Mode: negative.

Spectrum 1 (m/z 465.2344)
dominant (>50%): 59.0138 [C2H3O2-]
intermediate (15-50%): 405.2132 [C19H33O9- (loss of C2H4O2)]
minor (<15%): 465.2386 [C21H37O11- (precursor)],179.0561 [C6H11O6-],119.0351 [C4H7O4-],113.0244 [C5H5O3-],101.0241 [C4H5O3-],89.0243 [C3H5O3-],71.0138 [C3H3O2-]
Call: Composition C21H37O11-; not identified further. Confidence 0.99. Energy setting: 27.5.

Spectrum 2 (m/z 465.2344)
dominant (>50%): 99.0451 [C5H7O2-],59.0138 [C2H3O2-],57.0345 [C3H5O-]
intermediate (15-50%): 465.2332 [C21H37O11- (precursor)],363.2031 [C17H31O8-],125.0244 [C6H5O3-],101.0244 [C4H5O3-]
minor (<15%): 429.1749,321.1917 [C15H29O7-],143.0352 [C6H7O4-],113.0244 [C5H5O3-],71.0137 [C3H3O2-]
Call: Composition C21H37O11-; not identified further. Confidence 1.00. Energy setting: 27.5.

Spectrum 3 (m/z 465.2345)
dominant (>50%): 99.0451 [C5H7O2-],59.0138 [C2H3O2-],57.0345 [C3H5O-]
intermediate (15-50%): 465.2286,363.2028 [C17H31O8-],321.1918 [C15H29O7-],125.0243 [C6H5O3-],101.0243 [C4H5O3-]
minor (<15%): 181.0510 [C9H9O4-],113.0244 [C5H5O3-],85.0295 [C4H5O2-],71.0139 [C3H3O2-]
Call: Composition C21H37O11-; not identified further. Likely class: Saccharolipids. Confidence 1.00. Energy setting: 27.5.

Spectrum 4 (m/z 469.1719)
dominant (>50%): 133.0659 [C9H9O-]
intermediate (15-50%): 469.1711 [C22H29O11- (precursor)]
minor (<15%): 427.1606 [C20H27O10- (loss of C2H2O)],113.0244 [C5H5O3-],101.0244 [C4H5O3-],71.0137 [C3H3O2-],59.0138 [C2H3O2-]
Call: Ion C22H29O11-, likely [M-H]- of C22H30O11; structure open. Confidence 0.88. Energy setting: 27.5.

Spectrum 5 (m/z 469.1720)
dominant (>50%): 469.1719 [C22H29O11- (precursor)],205.0508 [C11H9O4-],190.0273 [C10H6O4-•]
minor (<15%): 223.0613 [C11H11O5-],175.0035,164.0479 [C9H8O3-•],149.0245 [C8H5O3-],101.0246 [C4H5O3-],71.0138 [C3H3O2-],59.0138 [C2H3O2-]
Call: Ion C22H29O11-, likely [M-H]- of C22H30O11; structure open. Confidence 0.99. Energy setting: 27.5.

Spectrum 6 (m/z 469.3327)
dominant (>50%): 469.3335 [C30H45O4- (precursor)]
intermediate (15-50%): 423.3271 [C29H43O2- (loss of CH2O2)]
minor (<15%): 451.3254,425.3061 [C28H41O3- (loss of C2H4O)],423.3846,423.2715,379.3037,367.3003 [C26H39O-]
Call: Composition C30H45O4-; not identified further. Confidence 1.00. Energy setting: 27.5.

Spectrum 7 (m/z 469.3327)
dominant (>50%): 469.3326 [C30H45O4- (precursor)]
intermediate (15-50%): 423.3272 [C29H43O2- (loss of CH2O2)]
minor (<15%): 451.3253
Call: Composition C30H45O4-; not identified further. Confidence 1.00. Energy setting: 27.5.

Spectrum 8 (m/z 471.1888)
dominant (>50%): 471.1886 [C23H27N4O7- (precursor)],203.0828 [C11H11N2O2-]
intermediate (15-50%): 356.1620 [C19H22N3O4-],128.0354 [C5H6NO3-]
minor (<15%): 454.1625 [C23H24N3O7- (loss of NH3)],453.1795 [C23H25N4O6- (loss of H2O)],227.1037 [C10H15N2O4-],183.1139 [C9H15N2O2-],169.0983 [C8H13N2O2-],166.0870 [C9H12NO2-],159.0927 [C10H11N2-],131.0462 [C4H7N2O3-],116.0715 [C5H10NO2-],116.0507 [C8H6N-],114.0196 [C4H4NO3-],113.0356 [C4H5N2O2-],109.0658 [C7H9O-],96.0091 [C4H2NO2-],74.0246 [C2H4NO2-]
Call: Ion C23H27N4O7-, likely [M-H]- of C23H28N4O7; structure open. Confidence 1.00. Energy setting: 27.5.

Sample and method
Study organism: Astragalus membranaceus
MS platform: Q Exactive
Data set: Reference metabolome of Astragalus membranaceus, several tissues, redundant spectra removed
